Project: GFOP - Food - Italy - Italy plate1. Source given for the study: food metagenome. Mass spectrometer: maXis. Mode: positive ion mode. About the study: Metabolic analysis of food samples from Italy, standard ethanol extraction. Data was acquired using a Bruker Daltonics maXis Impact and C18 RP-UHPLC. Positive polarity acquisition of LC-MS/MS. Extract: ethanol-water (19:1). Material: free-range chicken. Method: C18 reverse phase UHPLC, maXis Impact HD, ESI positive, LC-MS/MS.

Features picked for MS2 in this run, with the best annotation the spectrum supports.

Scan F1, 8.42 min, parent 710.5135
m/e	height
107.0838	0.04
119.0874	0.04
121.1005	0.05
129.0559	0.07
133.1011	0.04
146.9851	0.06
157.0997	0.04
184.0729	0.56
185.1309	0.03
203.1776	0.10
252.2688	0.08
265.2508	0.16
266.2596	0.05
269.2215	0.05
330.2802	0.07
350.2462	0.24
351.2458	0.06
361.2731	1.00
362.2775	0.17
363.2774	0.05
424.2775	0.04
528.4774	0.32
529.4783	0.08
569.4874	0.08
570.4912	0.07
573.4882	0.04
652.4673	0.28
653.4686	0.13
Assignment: The ion is C40H73NO7P+.
Peaks:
  121.1005 C9H13+
  133.1011 C10H13+
  252.2688 C17H34N+
  361.2731 C23H37O3+
  528.4774 C35H62NO2+
  573.4882 C37H65O4+
  652.4673 C37H67NO6P+ (C3H6O lost)

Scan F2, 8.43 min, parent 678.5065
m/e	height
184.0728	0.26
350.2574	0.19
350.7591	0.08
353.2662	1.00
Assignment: Not annotated.

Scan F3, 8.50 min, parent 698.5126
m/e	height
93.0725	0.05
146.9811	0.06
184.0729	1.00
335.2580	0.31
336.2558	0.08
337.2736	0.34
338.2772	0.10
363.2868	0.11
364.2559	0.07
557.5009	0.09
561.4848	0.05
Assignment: The ion is C39H73NO7P+.
Peaks:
  335.2580 C21H35O3+
  337.2736 C21H37O3+
  561.4848 C36H65O4+

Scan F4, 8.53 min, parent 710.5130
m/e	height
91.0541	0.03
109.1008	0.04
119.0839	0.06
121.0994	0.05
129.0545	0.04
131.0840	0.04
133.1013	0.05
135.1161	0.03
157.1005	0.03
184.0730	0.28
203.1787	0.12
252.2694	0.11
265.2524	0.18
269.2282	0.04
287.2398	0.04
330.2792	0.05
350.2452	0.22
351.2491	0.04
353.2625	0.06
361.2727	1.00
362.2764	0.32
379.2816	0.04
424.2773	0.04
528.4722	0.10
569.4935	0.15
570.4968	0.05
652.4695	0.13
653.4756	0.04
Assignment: The ion is C40H73NO7P+.
Peaks:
  129.0545 C6H9O3+
  133.1013 C10H13+
  203.1787 C15H23+
  265.2524 C18H33O+
  330.2792 C22H36NO+
  350.2452 C17H37NO4P+
  361.2727 C23H37O3+
  569.4935 C38H65O3+
  652.4695 C37H67NO6P+ (C3H6O lost)

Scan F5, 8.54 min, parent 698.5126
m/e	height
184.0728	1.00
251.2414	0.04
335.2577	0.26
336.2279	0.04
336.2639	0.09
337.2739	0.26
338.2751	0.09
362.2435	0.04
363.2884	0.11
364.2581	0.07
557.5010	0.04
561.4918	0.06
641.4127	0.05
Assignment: The ion is C39H73NO7P+. Likely class: Glycerophospholipids.
Peaks:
  335.2577 C21H35O3+
  336.2279 C16H35NO4P+
  337.2739 C21H37O3+
  362.2435 C18H37NO4P+
  363.2884 C23H39O3+

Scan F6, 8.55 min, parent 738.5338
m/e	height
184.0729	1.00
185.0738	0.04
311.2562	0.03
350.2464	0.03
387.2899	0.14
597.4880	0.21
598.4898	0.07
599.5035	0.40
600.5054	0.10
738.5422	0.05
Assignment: Unassigned.

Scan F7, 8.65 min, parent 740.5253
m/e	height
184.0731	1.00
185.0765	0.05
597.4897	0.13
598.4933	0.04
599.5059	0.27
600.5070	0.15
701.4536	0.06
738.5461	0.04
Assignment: The ion is C41H75NO8P+.

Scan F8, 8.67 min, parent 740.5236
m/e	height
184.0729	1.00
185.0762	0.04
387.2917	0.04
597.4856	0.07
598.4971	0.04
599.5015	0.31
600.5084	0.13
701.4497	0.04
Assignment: The ion is C41H75NO8P+. Likely class: Glycerophospholipids.
Peaks:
  598.4971 C35H69NO4P+
  599.5015 C39H67O4+
  600.5084 C35H71NO4P+

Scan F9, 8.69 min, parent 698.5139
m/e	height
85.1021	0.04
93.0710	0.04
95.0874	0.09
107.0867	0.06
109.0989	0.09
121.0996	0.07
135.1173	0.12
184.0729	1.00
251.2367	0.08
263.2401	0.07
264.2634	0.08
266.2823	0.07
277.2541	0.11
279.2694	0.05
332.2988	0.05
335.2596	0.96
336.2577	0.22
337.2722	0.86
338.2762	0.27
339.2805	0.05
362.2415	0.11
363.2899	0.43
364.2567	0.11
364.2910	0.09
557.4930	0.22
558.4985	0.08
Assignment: The ion is C39H73NO7P+. Likely class: Glycerophospholipids.
Peaks:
  135.1173 C10H15+
  251.2367 C17H31O+
  335.2596 C24H33N+•
  337.2722 C21H37O3+
  363.2899 C23H39O3+
  557.4930 C37H65O3+

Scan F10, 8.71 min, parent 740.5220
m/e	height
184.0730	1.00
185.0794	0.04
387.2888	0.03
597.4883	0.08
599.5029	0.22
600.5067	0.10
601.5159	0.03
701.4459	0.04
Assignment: The ion is C41H75NO8P+.
Peaks:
  597.4883 C39H65O4+
  599.5029 C39H67O4+

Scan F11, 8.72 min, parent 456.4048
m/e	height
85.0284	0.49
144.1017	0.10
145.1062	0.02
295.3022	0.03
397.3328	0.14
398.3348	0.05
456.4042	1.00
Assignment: [M+H]+ of CAR 20:0, C27H53NO4 (rule-based lipid annotation).
Peaks:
  85.0284 C4H5O2+
  144.1017 C7H14NO2+
  456.4042 C27H54NO4+ (precursor)

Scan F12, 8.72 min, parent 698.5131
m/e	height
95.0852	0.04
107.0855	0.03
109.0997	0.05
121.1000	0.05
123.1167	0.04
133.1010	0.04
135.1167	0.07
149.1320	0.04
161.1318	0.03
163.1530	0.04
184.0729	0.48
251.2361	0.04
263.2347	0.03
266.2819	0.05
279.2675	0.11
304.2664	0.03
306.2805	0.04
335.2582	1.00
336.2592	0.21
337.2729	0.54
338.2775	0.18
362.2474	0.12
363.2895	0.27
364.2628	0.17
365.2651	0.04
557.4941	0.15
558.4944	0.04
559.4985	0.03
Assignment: The ion is C39H73NO7P+.
Peaks:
  95.0852 C7H11+
  121.1000 C9H13+
  135.1167 C10H15+
  149.1320 C11H17+
  279.2675 C19H35O+
  335.2582 C21H35O3+
  337.2729 C21H37O3+
  362.2474 C25H32NO+
  363.2895 C23H39O3+
  364.2628 C25H34NO+
  557.4941 C37H65O3+

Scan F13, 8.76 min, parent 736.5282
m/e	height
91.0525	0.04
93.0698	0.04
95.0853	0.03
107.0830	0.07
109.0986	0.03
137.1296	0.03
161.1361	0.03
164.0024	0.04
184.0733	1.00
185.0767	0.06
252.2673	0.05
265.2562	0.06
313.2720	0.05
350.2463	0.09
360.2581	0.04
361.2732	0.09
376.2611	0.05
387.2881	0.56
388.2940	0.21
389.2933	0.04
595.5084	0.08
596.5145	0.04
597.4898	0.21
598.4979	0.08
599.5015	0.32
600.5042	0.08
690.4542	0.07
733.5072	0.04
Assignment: The ion is C42H75NO7P+.
Peaks:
  93.0698 C7H9+
  252.2673 C17H34N+
  313.2720 C19H37O3+
  361.2732 C23H37O3+
  387.2881 C25H39O3+
  595.5084 C40H67O3+
  596.5145 C36H71NO3P+
  599.5015 C39H67O4+

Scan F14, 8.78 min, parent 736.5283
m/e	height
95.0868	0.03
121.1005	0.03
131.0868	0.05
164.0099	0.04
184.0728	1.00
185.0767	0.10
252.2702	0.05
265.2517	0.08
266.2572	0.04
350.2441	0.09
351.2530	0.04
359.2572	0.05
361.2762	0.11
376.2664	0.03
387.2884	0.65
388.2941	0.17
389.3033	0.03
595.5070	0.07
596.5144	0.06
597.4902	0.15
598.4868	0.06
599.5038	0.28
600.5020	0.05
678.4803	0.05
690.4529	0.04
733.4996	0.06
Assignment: The ion is C42H75NO7P+.
Peaks:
  164.0099 C4H7NO4P+
  265.2517 C18H33O+
  350.2441 C17H37NO4P+
  359.2572 C23H35O3+
  361.2762 C26H35N+•
  387.2884 C25H39O3+
  595.5070 C40H67O3+
  596.5144 C36H71NO3P+
  599.5038 C39H67O4+

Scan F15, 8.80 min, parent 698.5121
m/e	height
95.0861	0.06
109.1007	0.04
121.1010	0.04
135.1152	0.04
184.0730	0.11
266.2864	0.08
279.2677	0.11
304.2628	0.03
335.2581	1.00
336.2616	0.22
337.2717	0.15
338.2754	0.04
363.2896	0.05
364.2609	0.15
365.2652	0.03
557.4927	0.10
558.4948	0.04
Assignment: The ion is C39H73NO7P+.
Peaks:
  95.0861 C7H11+
  121.1010 C9H13+
  279.2677 C19H35O+
  335.2581 C21H35O3+
  337.2717 C21H37O3+
  363.2896 C23H39O3+
  364.2609 C18H39NO4P+
  557.4927 C37H65O3+

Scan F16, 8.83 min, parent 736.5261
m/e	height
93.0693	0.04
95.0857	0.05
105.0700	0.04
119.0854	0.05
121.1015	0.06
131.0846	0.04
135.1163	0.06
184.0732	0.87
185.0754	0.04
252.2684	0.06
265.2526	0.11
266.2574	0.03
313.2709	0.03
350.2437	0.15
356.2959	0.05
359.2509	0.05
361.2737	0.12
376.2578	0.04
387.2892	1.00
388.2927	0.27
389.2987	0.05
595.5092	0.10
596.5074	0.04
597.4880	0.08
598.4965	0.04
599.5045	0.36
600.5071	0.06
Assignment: The ion is C42H75NO7P+.
Peaks:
  95.0857 C7H11+
  119.0854 C9H11+
  121.1015 C9H13+
  131.0846 C10H11+
  135.1163 C10H15+
  252.2684 C17H34N+
  265.2526 C18H33O+
  350.2437 C17H37NO4P+
  361.2737 C23H37O3+
  387.2892 C25H39O3+
  595.5092 C40H67O3+
  597.4880 C39H65O4+
  598.4965 C35H69NO4P+
  599.5045 C39H67O4+

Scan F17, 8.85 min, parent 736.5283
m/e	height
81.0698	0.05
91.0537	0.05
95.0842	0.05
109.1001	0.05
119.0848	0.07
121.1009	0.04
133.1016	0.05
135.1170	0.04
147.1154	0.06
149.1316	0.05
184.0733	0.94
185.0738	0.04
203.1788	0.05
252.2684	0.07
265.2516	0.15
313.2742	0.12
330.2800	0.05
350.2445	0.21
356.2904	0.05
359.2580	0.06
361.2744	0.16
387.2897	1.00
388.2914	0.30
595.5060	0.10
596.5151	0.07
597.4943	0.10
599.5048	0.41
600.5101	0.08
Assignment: The ion is C42H75NO7P+.
Peaks:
  81.0698 C6H9+
  91.0537 C7H7+
  109.1001 C8H13+
  119.0848 C9H11+
  121.1009 C9H13+
  133.1016 C10H13+
  135.1170 C10H15+
  149.1316 C11H17+
  203.1788 C15H23+
  252.2684 C17H34N+
  265.2516 C18H33O+
  313.2742 C19H37O3+
  330.2800 C22H36NO+
  350.2445 C17H37NO4P+
  359.2580 C23H35O3+
  361.2744 C23H37O3+
  387.2897 C25H39O3+
  596.5151 C36H71NO3P+
  599.5048 C39H67O4+

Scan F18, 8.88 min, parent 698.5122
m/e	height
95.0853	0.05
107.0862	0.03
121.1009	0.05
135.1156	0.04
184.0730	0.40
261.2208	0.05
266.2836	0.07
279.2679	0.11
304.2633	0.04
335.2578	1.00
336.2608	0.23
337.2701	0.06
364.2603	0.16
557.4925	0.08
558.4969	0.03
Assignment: The ion is C39H73NO7P+. Likely class: Glycerophospholipids.
Peaks:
  95.0853 C7H11+
  121.1009 C9H13+
  261.2208 C18H29O+
  266.2836 C18H36N+
  279.2679 C19H35O+
  335.2578 C21H35O3+
  364.2603 C18H39NO4P+
  557.4925 C37H65O3+

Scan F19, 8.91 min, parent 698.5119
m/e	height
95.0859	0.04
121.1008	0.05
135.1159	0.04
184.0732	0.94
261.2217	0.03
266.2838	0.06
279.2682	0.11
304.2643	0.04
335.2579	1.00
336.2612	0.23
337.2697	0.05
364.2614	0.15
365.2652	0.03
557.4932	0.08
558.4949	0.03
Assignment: The ion is C39H73NO7P+.
Peaks:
  121.1008 C9H13+
  266.2838 C18H36N+
  279.2682 C19H35O+
  335.2579 C21H35O3+
  557.4932 C37H65O3+

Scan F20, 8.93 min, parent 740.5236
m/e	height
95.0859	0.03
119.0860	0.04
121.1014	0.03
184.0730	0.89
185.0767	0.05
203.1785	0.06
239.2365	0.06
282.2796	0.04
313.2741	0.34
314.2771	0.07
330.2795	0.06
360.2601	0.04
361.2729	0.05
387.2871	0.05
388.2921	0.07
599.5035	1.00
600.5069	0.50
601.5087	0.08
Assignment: The ion is C41H75NO8P+.
Peaks:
  119.0860 C9H11+
  203.1785 C15H23+
  239.2365 C16H31O+
  313.2741 C19H37O3+
  330.2795 C22H36NO+
  361.2729 C23H37O3+
  387.2871 C25H39O3+
  599.5035 C39H67O4+

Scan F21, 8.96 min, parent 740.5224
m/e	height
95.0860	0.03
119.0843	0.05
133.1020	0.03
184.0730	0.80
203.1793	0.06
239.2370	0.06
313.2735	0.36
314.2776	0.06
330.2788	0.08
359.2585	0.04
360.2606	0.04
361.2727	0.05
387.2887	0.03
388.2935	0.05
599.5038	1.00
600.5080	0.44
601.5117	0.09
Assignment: The ion is C41H75NO8P+.
Peaks:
  119.0843 C9H11+
  203.1793 C15H23+
  239.2370 C16H31O+
  313.2735 C19H37O3+
  330.2788 C22H36NO+
  359.2585 C23H35O3+
  361.2727 C23H37O3+
  599.5038 C39H67O4+

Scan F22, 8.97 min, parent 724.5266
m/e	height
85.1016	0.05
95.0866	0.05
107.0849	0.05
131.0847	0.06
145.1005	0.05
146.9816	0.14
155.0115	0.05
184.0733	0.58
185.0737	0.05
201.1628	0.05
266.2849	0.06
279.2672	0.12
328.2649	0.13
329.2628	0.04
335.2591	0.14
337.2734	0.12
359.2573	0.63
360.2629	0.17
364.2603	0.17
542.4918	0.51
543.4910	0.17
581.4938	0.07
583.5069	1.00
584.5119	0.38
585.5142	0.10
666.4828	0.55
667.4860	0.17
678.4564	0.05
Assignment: The ion is C41H75NO7P+.
Peaks:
  85.1016 C6H13+
  107.0849 C8H11+
  131.0847 C10H11+
  145.1005 C11H13+
  201.1628 C15H21+
  266.2849 C18H36N+
  279.2672 C19H35O+
  337.2734 C21H37O3+
  359.2573 C23H35O3+
  364.2603 C18H39NO4P+
  542.4918 C36H64NO2+
  581.4938 C39H65O3+
  583.5069 C39H67O3+
  666.4828 C38H69NO6P+ (C3H6O lost)
